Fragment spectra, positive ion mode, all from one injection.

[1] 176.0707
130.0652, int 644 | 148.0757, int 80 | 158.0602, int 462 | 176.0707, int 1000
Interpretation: Ion C10H10NO2+, likely [M+H]+ of C10H9NO2; structure open. Confidence 0.95. Elutes at 1.1 min.
Assigned peaks: m/z 130.0652 C9H8N+ | m/z 148.0757 C9H10NO+ | m/z 158.0602 C10H8NO+ | m/z 176.0707 C10H10NO2+ (precursor)

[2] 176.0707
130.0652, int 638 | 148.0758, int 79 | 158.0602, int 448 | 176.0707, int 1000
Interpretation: Ion C10H10NO2+, likely [M+H]+ of C10H9NO2; structure open. Confidence 0.95. Elutes at 1.7 min.
Assigned peaks: m/z 130.0652 C9H8N+ | m/z 148.0758 C9H10NO+ | m/z 158.0602 C10H8NO+ | m/z 176.0707 C10H10NO2+ (precursor)

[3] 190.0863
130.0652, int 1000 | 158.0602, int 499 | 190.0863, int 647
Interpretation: Ion C11H12NO2+, likely [M+H]+ of C11H11NO2; structure open. Confidence 0.93. Elutes at 1.9 min.
Assigned peaks: m/z 130.0652 C9H8N+ | m/z 158.0602 C10H8NO+ | m/z 190.0863 C11H12NO2+ (precursor)

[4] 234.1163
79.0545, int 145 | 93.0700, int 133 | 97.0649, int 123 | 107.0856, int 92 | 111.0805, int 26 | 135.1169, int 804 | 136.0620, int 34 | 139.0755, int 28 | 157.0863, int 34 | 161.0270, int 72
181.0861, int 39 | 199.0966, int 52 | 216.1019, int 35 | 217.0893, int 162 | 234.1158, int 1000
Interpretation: Ion formula C10H20NO3S+; adduct and structure open. Confidence 0.90. Elutes at 2.8 min.
Assigned peaks: m/z 79.0545 C6H7+ | m/z 93.0700 C7H9+ | m/z 97.0649 C6H9O+ | m/z 107.0856 C8H11+ | m/z 135.1169 C10H15+ | m/z 157.0863 C8H13O3+ | m/z 161.0270 C6H9O3S+ | m/z 217.0893 C10H17O3S+ | m/z 234.1158 C10H20NO3S+ (precursor)

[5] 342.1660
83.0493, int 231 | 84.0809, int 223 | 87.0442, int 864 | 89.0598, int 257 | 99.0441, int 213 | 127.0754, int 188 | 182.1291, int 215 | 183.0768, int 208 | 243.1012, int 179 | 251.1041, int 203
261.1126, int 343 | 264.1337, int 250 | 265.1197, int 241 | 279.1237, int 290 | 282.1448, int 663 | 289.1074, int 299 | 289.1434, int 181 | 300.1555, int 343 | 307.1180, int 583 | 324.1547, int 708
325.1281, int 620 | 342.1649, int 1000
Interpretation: Ion C15H24N3O6+, likely [M+H]+ of C15H23N3O6; structure open. Confidence 0.70. Elutes at 4.1 min.
Assigned peaks: m/z 83.0493 C5H7O+ | m/z 84.0809 C5H10N+ | m/z 87.0442 C4H7O2+ | m/z 89.0598 C4H9O2+ | m/z 99.0441 C5H7O2+ | m/z 127.0754 C7H11O2+ | m/z 182.1291 C9H16N3O+ | m/z 183.0768 C8H11N2O3+ | m/z 243.1012 C13H13N3O2+• | m/z 264.1337 C13H18N3O3+ | m/z 282.1448 C13H20N3O4+ | m/z 289.1434 C15H19N3O3+• | m/z 300.1555 C13H22N3O5+ | m/z 324.1547 C15H22N3O5+ | m/z 342.1649 C15H24N3O6+ (precursor)

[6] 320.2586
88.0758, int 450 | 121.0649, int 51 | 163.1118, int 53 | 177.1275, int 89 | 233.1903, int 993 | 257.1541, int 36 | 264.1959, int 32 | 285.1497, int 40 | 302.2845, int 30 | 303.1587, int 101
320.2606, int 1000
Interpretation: Ion C20H34NO2+, likely [M+H]+ of C20H33NO2; structure open. Likely class: Benzene and substituted derivatives. Confidence 0.97. Elutes at 8.4 min.
Chance of each structure for C20H33NO2 [M+H]+: 0.13 Cc1cc(C(C)(C)CC(C)(C)C)cc(CN2CCOCC2)c1O | 0.87 something else
Assigned peaks: m/z 88.0758 C4H10NO+ | m/z 121.0649 C8H9O+ | m/z 163.1118 C11H15O+ | m/z 177.1275 C12H17O+ | m/z 233.1903 C16H25O+ | m/z 320.2606 C20H34NO2+ (precursor)

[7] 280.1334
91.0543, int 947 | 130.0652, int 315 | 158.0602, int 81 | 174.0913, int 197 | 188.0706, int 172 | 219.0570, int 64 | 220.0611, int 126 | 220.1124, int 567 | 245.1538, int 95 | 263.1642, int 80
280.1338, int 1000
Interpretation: Ion C18H18NO2+, likely [M+H]+ of C18H17NO2; structure open. Confidence 0.86. Elutes at 8.5 min.
Chance of each structure for C18H17NO2 [M+H]+: 0.12 benzyl 3-(1H-indol-3-yl)propanoate, O=C(CCc1c[nH]c2ccccc12)OCc1ccccc1 | 0.88 something else
Assigned peaks: m/z 91.0543 C7H7+ | m/z 130.0652 C9H8N+ | m/z 158.0602 C10H8NO+ | m/z 174.0913 C11H12NO+ | m/z 188.0706 C11H10NO2+ | m/z 220.1124 C16H14N+ | m/z 280.1338 C18H18NO2+ (precursor)

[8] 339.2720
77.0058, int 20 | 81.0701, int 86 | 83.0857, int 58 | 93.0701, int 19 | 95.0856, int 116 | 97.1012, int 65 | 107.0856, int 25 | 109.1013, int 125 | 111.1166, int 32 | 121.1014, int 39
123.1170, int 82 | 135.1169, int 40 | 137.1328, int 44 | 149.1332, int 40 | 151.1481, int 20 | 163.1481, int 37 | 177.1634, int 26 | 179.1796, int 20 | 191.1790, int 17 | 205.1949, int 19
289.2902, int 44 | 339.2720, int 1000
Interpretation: Precursor ion composition C21H39OS+; no structure assigned. Elutes at 11.6 min.
Assigned peaks: m/z 77.0058 C2H5OS+ | m/z 81.0701 C6H9+ | m/z 83.0857 C6H11+ | m/z 93.0701 C7H9+ | m/z 95.0856 C7H11+ | m/z 97.1012 C7H13+ | m/z 107.0856 C8H11+ | m/z 109.1013 C8H13+ | m/z 111.1166 C8H15+ | m/z 121.1014 C9H13+ | m/z 123.1170 C9H15+ | m/z 135.1169 C10H15+ | m/z 137.1328 C10H17+ | m/z 149.1332 C11H17+ | m/z 151.1481 C11H19+ | m/z 163.1481 C12H19+ | m/z 177.1634 C13H21+ | m/z 179.1796 C13H23+ | m/z 191.1790 C14H23+ | m/z 205.1949 C15H25+ | m/z 289.2902 C21H37+ | m/z 339.2720 C21H39OS+ (precursor)

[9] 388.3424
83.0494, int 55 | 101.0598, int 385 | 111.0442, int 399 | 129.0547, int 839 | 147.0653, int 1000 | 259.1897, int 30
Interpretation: Ion formula C22H46NO4+; adduct and structure open. Confidence 1.00. Elutes at 12.0 min.
Assigned peaks: m/z 83.0494 C5H7O+ | m/z 101.0598 C5H9O2+ | m/z 111.0442 C6H7O2+ | m/z 129.0547 C6H9O3+ | m/z 147.0653 C6H11O4+

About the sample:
Source given for the study: environmental samples
Acquired on: Q Exactive
Study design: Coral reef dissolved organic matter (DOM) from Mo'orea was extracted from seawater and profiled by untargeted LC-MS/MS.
Setting: coral reef, Mo'orea
Material: seawater DOM (PPL extract)
Method: Q Exactive LC-MS/MS, PPL extract
Project: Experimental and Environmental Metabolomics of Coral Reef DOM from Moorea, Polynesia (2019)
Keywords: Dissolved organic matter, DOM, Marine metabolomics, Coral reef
